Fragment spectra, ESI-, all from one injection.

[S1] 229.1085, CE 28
- dominant (50-100%): 59.0141 [C2H3O2- loss of C9H14O3] / 229.1083 [C11H17O5- (precursor)]
- intermediate (15-50%): 57.0347 [C3H5O- loss of C8H12O4] / 73.0289 [C3H5O2- loss of C8H12O3] / 87.0089 [C3H3O3- loss of C8H14O2] / 97.0659 [C6H9O- loss of C5H8O4] / 99.0454 [C5H7O2- loss of C6H10O3] / 111.0453 [C6H7O2- loss of C5H10O3] / 125.0611 [C7H9O2- loss of C4H8O3] / 125.0973 [C8H13O- loss of C3H4O4] / 127.0399 [C6H7O3- loss of C5H10O2] / 141.0916 [C8H13O2- loss of C3H4O3] / 167.1442 / 169.0871 [C9H13O3- loss of C2H4O2] / 171.1026 [C9H15O3- loss of C2H2O2] / 183.1393 / 185.1196 [C10H17O3- loss of CO2] / 211.1338 / 217.2209
- minor (0-15%): 83.0498 [C5H7O- loss of C6H10O4] / 183.1766 / 196.9153
Call: The ion is C11H17O5-. RT = 671 s

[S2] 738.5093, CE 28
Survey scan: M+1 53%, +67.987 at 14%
- dominant (50-100%): 255.2339 [C16H31O2-] / 303.2339 [C20H31O2-] / 738.5118 [C41H73NO8P- (precursor)]
- intermediate (15-50%): 279.2339 [C18H31O2-] / 300.9466
- minor (0-15%): 59.0139 [C2H3O2-] / 61.9881 / 95.8672 / 259.2421 / 293.7679 / 300.9863 / 304.0237 [C10H11NO8P-] / 304.2363
Call: C41H73NO8P-; most likely C41H74NO8P as [M-H]-. No structure assigned. Likely class: Glycerophospholipids. RT = 683 s

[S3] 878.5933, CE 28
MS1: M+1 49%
- dominant (50-100%): 283.2666 / 818.5713 [C47H81NO8P- loss of C2H4O2]
- intermediate (15-50%): 213.9059 / 327.2345 [C22H31O2-] / 819.5709
- minor (0-15%): 61.9885 / 79.9855 / 85.9524 / 90.9842 / 92.9282 / 94.0724 / 111.1073 / 140.1747 / 255.2325 [C16H31O2-] / 278.1394 [C15H20NO4-] / 300.9614 / 310.1786 [C13H29NO5P-] / 680.6396 / 730.7426
Call: Level 3: PC 18:0_22:6 | C48H84NO8P | [M+HCOO]-. Chain lengths come from the fragments; sn-positions and double-bond positions are open. RT = 690 s

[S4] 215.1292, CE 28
- dominant (50-100%): 171.1029 [C9H15O3- loss of C2H4O] / 215.1286 [C11H19O4- (precursor)]
- intermediate (15-50%): 57.0348 [C3H5O- loss of C8H14O3] / 59.0141 [C2H3O2- loss of C9H16O2] / 71.0132 [C3H3O2- loss of C8H16O2] / 80.9649 / 106.9813 / 125.0975 [C8H13O- loss of C3H6O3] / 153.0923 [C9H13O2- loss of C2H6O2] / 153.1290 [C10H17O- loss of CH2O3] / 182.8613 / 197.1192 [C11H17O3- loss of H2O]
- minor (0-15%): 73.0289 [C3H5O2- loss of C8H14O2] / 87.0086 [C3H3O3- loss of C8H16O] / 97.0662 [C6H9O- loss of C5H10O3] / 109.0659 [C7H9O- loss of C4H10O3] / 111.0457 [C6H7O2- loss of C5H12O2] / 111.0822 [C7H11O- loss of C4H8O3] / 113.0608 [C6H9O2- loss of C5H10O2] / 127.0763 [C7H11O2- loss of C4H8O2] / 144.0103 / 157.0502 [C7H9O4- loss of C4H10]
Call: The ion is C11H19O4-. RT = 695 s

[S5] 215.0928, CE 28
- dominant (50-100%): 171.1033 [C9H15O3- loss of CO2] / 215.0925 [C10H15O5- (precursor)]
- intermediate (15-50%): 59.0141 [C2H3O2- loss of C8H12O3] / 80.9649 / 106.9812 / 125.0975 [C8H13O- loss of C2H2O4] / 153.0924 [C9H13O2- loss of CH2O3] / 153.1284 / 182.8604 / 197.1186
- minor (0-15%): 57.0348 [C3H5O- loss of C7H10O4] / 71.0130 [C3H3O2- loss of C7H12O3] / 73.0288 [C3H5O2- loss of C7H10O3] / 87.0088 [C3H3O3- loss of C7H12O2] / 97.0666 [C6H9O- loss of C4H6O4] / 109.0664 [C7H9O- loss of C3H6O4] / 111.0454 [C6H7O2- loss of C4H8O3] / 113.0610 [C6H9O2- loss of C4H6O3] / 125.8734 / 127.0766 [C7H11O2- loss of C3H4O3] / 144.0094 / 157.0507 [C7H9O4- loss of C3H6O]
Call: The ion is C10H15O5-. RT = 712 s

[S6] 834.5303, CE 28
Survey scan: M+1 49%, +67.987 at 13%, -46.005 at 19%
- dominant (50-100%): 283.2648 [C18H35O2-]
- intermediate (15-50%): 78.9586 [O3P-] / 152.9961 [C3H6O5P-] / 747.4965 [C43H72O8P- loss of C3H5NO2] / 834.5308 [C46H77NO10P- (precursor)]
- minor (0-15%): 96.9696 [H2O4P-] / 217.2459 / 284.2676 / 303.2324 [C20H31O2-] / 327.2337 [C22H31O2-] / 419.2592 [C28H35O3-] / 437.2657
Call: Lipid: PS 18:0_22:6 (C46H78NO10P, [M-H]-). Double-bond positions are not determined. RT = 735 s

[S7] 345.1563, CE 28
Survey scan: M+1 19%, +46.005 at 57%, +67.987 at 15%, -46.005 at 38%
- dominant (50-100%): 345.1562 [C16H25O8- (precursor)]
- intermediate (15-50%): 59.0141 [C2H3O2-] / 87.0090 [C3H3O3-] / 143.0712 [C7H11O3-]
- minor (0-15%): 57.0348 [C3H5O-] / 73.0290 [C3H5O2-] / 89.0242 [C3H5O3-] / 97.0663 [C6H9O-] / 99.0450 [C5H7O2-] / 109.1093 / 113.0611 [C6H9O2-] / 159.0665 [C7H11O4- loss of C9H14O4] / 215.8209 / 227.9729 / 299.1490 / 300.9493
Call: The ion is C16H25O8-. RT = 735 s

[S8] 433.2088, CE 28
- dominant (50-100%): 87.0090 [C3H3O3-] / 387.2037 [C19H31O8- loss of CH2O2]
- intermediate (15-50%): 57.0345 [C3H5O-] / 59.0140 [C2H3O2-] / 61.9879 / 73.0286 / 97.0658 [C6H9O-] / 99.0454 [C5H7O2-] / 112.9858 / 113.0610 [C6H9O2-] / 143.0715 [C7H11O3-] / 145.0500 [C6H9O4-] / 185.0819 [C9H13O4-] / 217.2522 / 292.9580 / 357.1881 / 433.2125 [C20H33O10- (precursor)]
- minor (0-15%): 92.9206
Call: The ion is C20H33O10-. RT = 736 s

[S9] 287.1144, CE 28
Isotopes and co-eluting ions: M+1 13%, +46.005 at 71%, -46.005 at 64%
- dominant (50-100%): 287.1140 [C13H19O7- (precursor)]
- intermediate (15-50%): 57.0349 [C3H5O-] / 59.0142 [C2H3O2-] / 87.0090 [C3H3O3-]
- minor (0-15%): 71.0134 [C3H3O2-] / 73.0288 [C3H5O2-] / 89.0242 [C3H5O3- loss of C10H14O4] / 97.0664 [C6H9O- loss of C7H10O6] / 99.0453 [C5H7O2- loss of C8H12O5] / 113.0611 [C6H9O2- loss of C7H10O5] / 127.0415 / 197.0825 [C10H13O4- loss of C3H6O3] / 199.0977 [C10H15O4- loss of C3H4O3] / 217.2598 / 261.0665
Call: Ion formula probably C13H19O7-. RT = 741 s

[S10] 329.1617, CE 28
- dominant (50-100%): 329.1619 [C16H25O7- (precursor)]
- intermediate (15-50%): 59.0139 [C2H3O2-] / 87.0088 [C3H3O3-] / 143.0717 [C7H11O3- loss of C9H14O4]
- minor (0-15%): 57.0347 [C3H5O-] / 71.0132 [C3H3O2-] / 97.0659 [C6H9O-] / 97.9202 / 113.0608 [C6H9O2-] / 125.0605 [C7H9O2-] / 217.2484
Call: The ion is C16H25O7-. RT = 742 s

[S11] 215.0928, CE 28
- dominant (50-100%): 171.1031 [C9H15O3- loss of CO2] / 215.0925 [C10H15O5- (precursor)]
- intermediate (15-50%): 57.0348 [C3H5O- loss of C7H10O4] / 59.0141 [C2H3O2- loss of C8H12O3] / 106.9814 / 125.0975 [C8H13O- loss of C2H2O4] / 125.8735 / 153.1286 / 197.1178
- minor (0-15%): 62.9817 / 71.0130 [C3H3O2- loss of C7H12O3] / 73.0291 [C3H5O2- loss of C7H10O3] / 87.0086 [C3H3O3- loss of C7H12O2] / 97.0436 / 99.9256 / 101.1019 / 111.0455 [C6H7O2- loss of C4H8O3] / 113.0613 [C6H9O2- loss of C4H6O3] / 116.9280 / 153.0924 [C9H13O2- loss of CH2O3] / 156.9538 / 177.9031
Call: The ion is C10H15O5-. RT = 783 s

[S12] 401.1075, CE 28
- dominant (50-100%): 112.9860 [C2F3O2-]
- intermediate (15-50%): 68.9949
- minor (0-15%): 59.0142 [C2H3O2-] / 87.0088 [C3H3O3-] / 120.9124 / 127.0411 / 149.1906 / 170.8230 / 177.1596 / 180.9732 / 213.9400 / 217.2594 / 244.1449 / 296.0357 / 300.9616 / 351.3190
Call: The ion is C15H20F3O9-. This ion alone may not settle the call. RT = 844 s

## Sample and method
Sample origin: Mus musculus
Acquired on: Thermo Q Exactive HF hybrid Orbitrap
Preparation in this study: Liver homogenised in PBS, SPLASH internal standards, Bligh-Dyer extraction, resuspended in methanol:chloroform 9:1; Vanquish UHPLC with Q Exactive HF, data-dependent acquisition, positive and negative ESI.
Run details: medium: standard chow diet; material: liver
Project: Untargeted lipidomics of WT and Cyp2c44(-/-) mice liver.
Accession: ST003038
